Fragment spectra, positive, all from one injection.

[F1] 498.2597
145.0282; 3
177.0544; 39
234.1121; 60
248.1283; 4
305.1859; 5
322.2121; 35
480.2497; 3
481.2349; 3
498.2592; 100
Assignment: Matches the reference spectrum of Di-feruloyl-spermidine. Formula C27H35N3O6, ion [M+H]+, structure COc1cc(C=CC(=O)NCCCCNCCCNC(=O)C=Cc2ccc(O)c(OC)c2)ccc1O. Compound class: Benzenoids > Phenols. Retention time: 4.3 min.
Peak assignments: 145.0282 C9H5O2+ | 177.0544 C10H9O3+ feruloyl acylium | 234.1121 C13H16NO3+ (*CCCNC(=O)C=Cc1ccc(O)c(OC)c1) | 305.1859 C17H25N2O3+ (C10H11NO3 lost) | 322.2121 C17H28N3O3+ (C10H8O3 lost) | 498.2592 C27H36N3O6+ precursor

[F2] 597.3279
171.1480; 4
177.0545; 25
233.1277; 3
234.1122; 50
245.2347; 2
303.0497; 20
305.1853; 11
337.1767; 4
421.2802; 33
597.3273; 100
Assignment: Likely formula C32H44N4O7 ([M+H]+, ion C32H45N4O7+). (p = 0.99). Retention time: 4.3 min.
Ranked candidates for C32H44N4O7 [M+H]+: COc1cc(C=CC(=O)NCCCNCCCCN(CCCNC(C)=O)C(=O)C=Cc2ccc(O)c(OC)c2)ccc1O (in silico) (15%) | COc1cc(C=CC(=O)NCCCNCCCCNCCCNC(=O)C=Cc2ccc(OC(C)=O)c(OC)c2)ccc1O (in silico) (3%) | not listed (82%)
Peak assignments: 177.0545 C10H9O3+ | 233.1277 C13H17N2O2+ | 234.1122 C13H16NO3+ | 245.2347 C12H29N4O+ | 303.0497 C15H11O7+ | 305.1853 C17H25N2O3+ | 337.1767 C17H25N2O5+ | 421.2802 C22H37N4O4+ (C10H8O3 lost) | 597.3273 C32H45N4O7+ precursor

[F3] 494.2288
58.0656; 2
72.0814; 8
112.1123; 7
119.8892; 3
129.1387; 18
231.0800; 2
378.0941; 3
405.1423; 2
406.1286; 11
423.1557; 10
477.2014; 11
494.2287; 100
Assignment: Ion formula probably C27H32N3O6+. (p = 0.71). Retention time: 3.8 min.
Peak assignments: 58.0656 C3H8N+ | 72.0814 C4H10N+ | 112.1123 C7H14N+ | 129.1387 C7H17N2+ | 231.0800 C17H11O+ | 406.1286 C23H20NO6+ (C4H12N2 lost) | 423.1557 C23H23N2O6+ (C4H9N lost) | 477.2014 C27H29N2O6+ (NH3 lost) | 494.2287 C27H32N3O6+ precursor

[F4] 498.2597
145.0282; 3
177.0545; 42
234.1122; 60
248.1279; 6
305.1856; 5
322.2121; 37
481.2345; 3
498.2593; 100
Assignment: C27H35N3O6, seen as [M+H]+. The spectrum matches Di-feruloyl-spermidine, COc1cc(C=CC(=O)NCCCCNCCCNC(=O)C=Cc2ccc(O)c(OC)c2)ccc1O (MSI level 2). (Benzenoids / Phenols). Retention time: 4.3 min.
Peak assignments: 145.0282 C9H5O2+ | 177.0545 C10H9O3+ feruloyl acylium | 234.1122 C13H16NO3+ (*CCCNC(=O)C=Cc1ccc(O)c(OC)c1) | 305.1856 C17H25N2O3+ (C10H11NO3 lost) | 322.2121 C17H28N3O3+ (C10H8O3 lost) | 498.2593 C27H36N3O6+ precursor

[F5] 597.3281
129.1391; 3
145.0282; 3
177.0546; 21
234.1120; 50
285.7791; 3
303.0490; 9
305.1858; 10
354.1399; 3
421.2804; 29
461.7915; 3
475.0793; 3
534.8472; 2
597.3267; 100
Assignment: Likely formula C32H44N4O7 ([M+H]+, ion C32H45N4O7+). (p = 0.98). Retention time: 4.3 min.
Ranked candidates for C32H44N4O7 [M+H]+: COc1cc(C=CC(=O)NCCCNCCCCN(CCCNC(C)=O)C(=O)C=Cc2ccc(O)c(OC)c2)ccc1O (in silico) (15%) | COc1cc(C=CC(=O)NCCCNCCCCNCCCNC(=O)C=Cc2ccc(OC(C)=O)c(OC)c2)ccc1O (in silico) (3%) | not listed (82%)
Peak assignments: 129.1391 C7H17N2+ | 145.0282 C9H5O2+ | 177.0546 C10H9O3+ | 234.1120 C13H16NO3+ | 305.1858 C17H25N2O3+ | 421.2804 C22H37N4O4+ (C10H8O3 lost) | 597.3267 C32H45N4O7+ precursor

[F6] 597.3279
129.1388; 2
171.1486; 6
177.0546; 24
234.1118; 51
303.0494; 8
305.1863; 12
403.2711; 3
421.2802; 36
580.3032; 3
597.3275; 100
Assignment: Likely formula C32H44N4O7 ([M+H]+, ion C32H45N4O7+). (p = 0.99). Retention time: 4.3 min.
Ranked candidates for C32H44N4O7 [M+H]+: COc1cc(C=CC(=O)NCCCNCCCCN(CCCNC(C)=O)C(=O)C=Cc2ccc(O)c(OC)c2)ccc1O (in silico) (15%) | COc1cc(C=CC(=O)NCCCNCCCCNCCCNC(=O)C=Cc2ccc(OC(C)=O)c(OC)c2)ccc1O (in silico) (3%) | not listed (82%)
Peak assignments: 129.1388 C7H17N2+ | 171.1486 C9H19N2O+ | 177.0546 C10H9O3+ | 234.1118 C13H16NO3+ | 303.0494 C15H11O7+ | 305.1863 C17H25N2O3+ | 421.2802 C22H37N4O4+ (C10H8O3 lost) | 580.3032 C32H42N3O7+ (NH3 lost) | 597.3275 C32H45N4O7+ precursor

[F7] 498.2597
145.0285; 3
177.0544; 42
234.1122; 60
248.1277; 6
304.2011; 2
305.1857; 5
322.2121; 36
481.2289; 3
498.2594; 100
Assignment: Level 2: Di-feruloyl-spermidine | C27H35N3O6 | [M+H]+ | COc1cc(C=CC(=O)NCCCCNCCCNC(=O)C=Cc2ccc(O)c(OC)c2)ccc1O. (Phenols). Retention time: 4.2 min.
Peak assignments: 145.0285 C9H5O2+ | 177.0544 C10H9O3+ feruloyl acylium | 234.1122 C13H16NO3+ (*CCCNC(=O)C=Cc1ccc(O)c(OC)c1) | 305.1857 C17H25N2O3+ (C10H11NO3 lost) | 322.2121 C17H28N3O3+ (C10H8O3 lost) | 498.2594 C27H36N3O6+ precursor

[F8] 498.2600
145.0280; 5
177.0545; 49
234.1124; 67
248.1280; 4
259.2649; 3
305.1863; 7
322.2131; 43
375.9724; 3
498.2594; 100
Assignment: [M+H]+ of Di-feruloyl-spermidine (C27H35N3O6); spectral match. COc1cc(C=CC(=O)NCCCCNCCCNC(=O)C=Cc2ccc(O)c(OC)c2)ccc1O. Belongs to Phenols. Retention time: 4.2 min.
Peak assignments: 145.0280 C9H5O2+ | 177.0545 C10H9O3+ feruloyl acylium | 234.1124 C13H16NO3+ (*CCCNC(=O)C=Cc1ccc(O)c(OC)c1) | 305.1863 C17H25N2O3+ (C10H11NO3 lost) | 322.2131 C17H28N3O3+ (C10H8O3 lost) | 498.2594 C27H36N3O6+ precursor

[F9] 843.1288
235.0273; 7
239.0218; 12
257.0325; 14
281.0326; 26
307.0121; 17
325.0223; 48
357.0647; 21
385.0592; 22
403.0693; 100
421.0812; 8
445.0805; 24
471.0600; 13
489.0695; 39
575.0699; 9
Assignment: Unassigned. Retention time: 4.2 min.

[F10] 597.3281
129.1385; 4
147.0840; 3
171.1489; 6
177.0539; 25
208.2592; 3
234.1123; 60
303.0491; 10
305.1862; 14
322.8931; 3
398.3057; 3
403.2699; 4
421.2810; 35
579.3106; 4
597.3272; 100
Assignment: Likely formula C32H44N4O7 ([M+H]+, ion C32H45N4O7+). (p = 0.98). Retention time: 4.3 min.
Ranked candidates for C32H44N4O7 [M+H]+: COc1cc(C=CC(=O)NCCCNCCCCN(CCCNC(C)=O)C(=O)C=Cc2ccc(O)c(OC)c2)ccc1O (in silico) (15%) | COc1cc(C=CC(=O)NCCCNCCCCNCCCNC(=O)C=Cc2ccc(OC(C)=O)c(OC)c2)ccc1O (in silico) (3%) | not listed (82%)
Peak assignments: 129.1385 C7H17N2+ | 171.1489 C9H19N2O+ | 177.0539 C10H9O3+ | 234.1123 C13H16NO3+ | 305.1862 C17H25N2O3+ | 398.3057 C26H40NO2+ (C6H5N3O5 lost) | 421.2810 C22H37N4O4+ (C10H8O3 lost) | 597.3272 C32H45N4O7+ precursor

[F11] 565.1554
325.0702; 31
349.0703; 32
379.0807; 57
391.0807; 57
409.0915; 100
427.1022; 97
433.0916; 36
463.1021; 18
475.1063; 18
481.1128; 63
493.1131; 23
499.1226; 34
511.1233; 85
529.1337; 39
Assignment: C26H28O14, seen as [M+H]+. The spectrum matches Isoschaftoside, O=c1cc(-c2ccc(O)cc2)oc2c(C3OC(CO)C(O)C(O)C3O)c(O)c(C3OCC(O)C(O)C3O)c(O)c12 (MSI level 2). Ambiguous: Schaftoside (O=c1cc(-c2ccc(O)cc2)oc2c(C3OCC(O)C(O)C3O)c(O)c(C3OC(CO)C(O)C(O)C3O)c(O)c12) fits too. Belongs to Phenylpropanoids and polyketides > Flavonoids. Retention time: 4.1 min.
Peak assignments: 325.0702 C18H13O6+ | 427.1022 C22H19O9+ (C4H10O5 lost) | 433.0916 C24H17O8+ (C2H12O6 lost) | 463.1021 C25H19O9+ (CH10O5 lost) | 475.1063 C19H23O14+ (C7H6 lost) | 481.1128 C25H21O10+ (CH8O4 lost) | 493.1131 C26H21O10+ (H8O4 lost) | 499.1226 C25H23O11+ (CH6O3 lost) | 511.1233 C26H23O11+ (3 H2O lost) | 529.1337 C26H25O12+ (2 H2O lost)

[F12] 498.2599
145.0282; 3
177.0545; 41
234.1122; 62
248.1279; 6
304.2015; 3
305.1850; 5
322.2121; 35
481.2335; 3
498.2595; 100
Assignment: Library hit: Di-feruloyl-spermidine; C27H35N3O6; [M+H]+; COc1cc(C=CC(=O)NCCCCNCCCNC(=O)C=Cc2ccc(O)c(OC)c2)ccc1O. (Phenols). Retention time: 4.3 min.
Peak assignments: 145.0282 C9H5O2+ | 177.0545 C10H9O3+ feruloyl acylium | 234.1122 C13H16NO3+ (*CCCNC(=O)C=Cc1ccc(O)c(OC)c1) | 305.1850 C17H25N2O3+ (C10H11NO3 lost) | 322.2121 C17H28N3O3+ (C10H8O3 lost) | 498.2595 C27H36N3O6+ precursor

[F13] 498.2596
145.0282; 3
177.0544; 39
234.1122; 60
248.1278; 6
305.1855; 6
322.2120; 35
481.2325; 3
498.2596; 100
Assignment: Level 2: Di-feruloyl-spermidine | C27H35N3O6 | [M+H]+ | COc1cc(C=CC(=O)NCCCCNCCCNC(=O)C=Cc2ccc(O)c(OC)c2)ccc1O A positional isomer or stereoisomer could give the same spectrum. Belongs to Benzenoids / Phenols. Retention time: 4.2 min.
Peak assignments: 145.0282 C9H5O2+ | 177.0544 C10H9O3+ feruloyl acylium | 234.1122 C13H16NO3+ (*CCCNC(=O)C=Cc1ccc(O)c(OC)c1) | 305.1855 C17H25N2O3+ (C10H11NO3 lost) | 322.2120 C17H28N3O3+ (C10H8O3 lost) | 498.2596 C27H36N3O6+ precursor

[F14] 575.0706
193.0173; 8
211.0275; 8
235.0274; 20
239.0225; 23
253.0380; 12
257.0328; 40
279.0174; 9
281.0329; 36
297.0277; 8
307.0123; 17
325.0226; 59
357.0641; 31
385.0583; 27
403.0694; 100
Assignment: Level 4: C22H22O16S | [M+H]+. Retention time: 4.2 min.
Peak assignments: 193.0173 C6H9O5S+ | 211.0275 C6H11O6S+ | 235.0274 C8H11O6S+ | 239.0225 C7H11O7S+ | 253.0380 C8H13O7S+ | 257.0328 C7H13O8S+ | 279.0174 C9H11O8S+ | 281.0329 C9H13O8S+ | 297.0277 C9H13O9S+ | 307.0123 C10H11O9S+ | 325.0226 C10H13O10S+ | 357.0641 C15H17O8S+ | 385.0583 C16H17O9S+ (C6H6O7 lost) | 403.0694 C16H19O10S+ (C6H4O6 lost)

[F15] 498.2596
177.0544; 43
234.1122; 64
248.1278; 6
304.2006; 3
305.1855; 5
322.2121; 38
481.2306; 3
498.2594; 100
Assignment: [M+H]+ of Di-feruloyl-spermidine (C27H35N3O6); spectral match. COc1cc(C=CC(=O)NCCCCNCCCNC(=O)C=Cc2ccc(O)c(OC)c2)ccc1O A positional isomer or stereoisomer could give the same spectrum. Compound class: Phenols. Retention time: 4.2 min.
Peak assignments: 177.0544 C10H9O3+ feruloyl acylium | 234.1122 C13H16NO3+ (*CCCNC(=O)C=Cc1ccc(O)c(OC)c1) | 305.1855 C17H25N2O3+ (C10H11NO3 lost) | 322.2121 C17H28N3O3+ (C10H8O3 lost) | 498.2594 C27H36N3O6+ precursor

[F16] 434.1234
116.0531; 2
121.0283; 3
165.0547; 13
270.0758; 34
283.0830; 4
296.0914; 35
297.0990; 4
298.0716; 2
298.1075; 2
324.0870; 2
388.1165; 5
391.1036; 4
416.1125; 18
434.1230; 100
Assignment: Ion formula probably C24H20NO7+. (p = 0.78). Retention time: 3.7 min.
Peak assignments: 121.0283 C7H5O2+ | 165.0547 C9H9O3+ | 270.0758 C15H12NO4+ (C9H8O3 lost) | 283.0830 C16H13NO4+• | 296.0914 C17H14NO4+ (C7H6O3 lost) | 297.0990 C17H15NO4+• | 298.0716 C16H12NO5+ (C8H8O2 lost) | 298.1075 C17H16NO4+ (C7H4O3 lost) | 324.0870 C18H14NO5+ (C6H6O2 lost) | 388.1165 C23H18NO5+ (CH2O2 lost) | 391.1036 C22H17NO6+• | 416.1125 C24H18NO6+ (H2O lost) | 434.1230 C24H20NO7+ precursor

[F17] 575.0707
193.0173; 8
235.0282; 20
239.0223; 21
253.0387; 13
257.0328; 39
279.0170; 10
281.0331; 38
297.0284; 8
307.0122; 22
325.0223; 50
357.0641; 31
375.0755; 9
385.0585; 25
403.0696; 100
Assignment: Level 4: C22H22O16S | [M+H]+. Retention time: 4.2 min.
Peak assignments: 193.0173 C6H9O5S+ | 235.0282 C8H11O6S+ | 239.0223 C7H11O7S+ | 253.0387 C8H13O7S+ | 257.0328 C7H13O8S+ | 279.0170 C9H11O8S+ | 281.0331 C9H13O8S+ | 297.0284 C9H13O9S+ | 307.0122 C10H11O9S+ | 325.0223 C10H13O10S+ | 357.0641 C15H17O8S+ | 385.0585 C16H17O9S+ (C6H6O7 lost) | 403.0696 C16H19O10S+ (C6H4O6 lost)

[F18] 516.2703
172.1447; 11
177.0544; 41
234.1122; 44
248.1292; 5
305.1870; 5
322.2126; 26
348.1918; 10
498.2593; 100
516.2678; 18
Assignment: Likely formula C27H37N3O7 ([M+H]+, ion C27H38N3O7+). Class: Phenols. (p = 0.98). Retention time: 3.9 min.
Ranked candidates for C27H37N3O7 [M+H]+: COc1cc(C=CC(=O)NCCCNCCCCNC(=O)CC(O)c2ccc(O)c(OC)c2)ccc1O (in silico) (7%) | COc1cc(C=CC(=O)NCCCCNCCCNC(=O)CC(O)c2ccc(O)c(OC)c2)ccc1O (in silico) (7%) | not listed (86%)
Peak assignments: 172.1447 C8H18N3O+ | 177.0544 C10H9O3+ | 234.1122 C13H16NO3+ | 248.1292 C14H18NO3+ | 305.1870 C17H25N2O3+ | 322.2126 C17H28N3O3+ (C10H10O4 lost) | 348.1918 C18H26N3O4+ (C9H12O3 lost) | 498.2593 C27H36N3O6+ (H2O lost) | 516.2678 C27H38N3O7+ precursor

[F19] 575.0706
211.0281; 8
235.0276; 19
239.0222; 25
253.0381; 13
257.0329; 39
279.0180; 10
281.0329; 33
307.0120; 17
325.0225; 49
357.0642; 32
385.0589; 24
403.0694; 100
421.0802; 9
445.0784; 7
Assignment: Ion C22H23O16S+; neutral C22H22O16S, RDBE 12; structure open. Retention time: 4.2 min.
Peak assignments: 211.0281 C6H11O6S+ | 235.0276 C8H11O6S+ | 239.0222 C7H11O7S+ | 253.0381 C8H13O7S+ | 257.0329 C7H13O8S+ | 279.0180 C9H11O8S+ | 281.0329 C9H13O8S+ | 307.0120 C10H11O9S+ | 325.0225 C10H13O10S+ | 357.0642 C15H17O8S+ | 385.0589 C16H17O9S+ (C6H6O7 lost) | 403.0694 C16H19O10S+ (C6H4O6 lost)

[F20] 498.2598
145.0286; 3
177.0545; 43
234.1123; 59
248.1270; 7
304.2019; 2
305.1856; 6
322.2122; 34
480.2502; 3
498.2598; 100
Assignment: [M+H]+ of C27H35N3O6. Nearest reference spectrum Di-feruloyl-spermidine, COc1cc(C=CC(=O)NCCCCNCCCNC(=O)C=Cc2ccc(O)c(OC)c2)ccc1O; the fit is partial, so an isomer is as likely. Belongs to Phenols. Retention time: 4.2 min.
Peak assignments: 145.0286 C9H5O2+ | 177.0545 C10H9O3+ | 234.1123 C13H16NO3+ | 305.1856 C17H25N2O3+ (C10H11NO3 lost) | 322.2122 C17H28N3O3+ (C10H8O3 lost) | 498.2598 C27H36N3O6+ precursor

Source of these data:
Source: Tradescantia spathacea
MS platform: Orbitrap Fusion
Sample: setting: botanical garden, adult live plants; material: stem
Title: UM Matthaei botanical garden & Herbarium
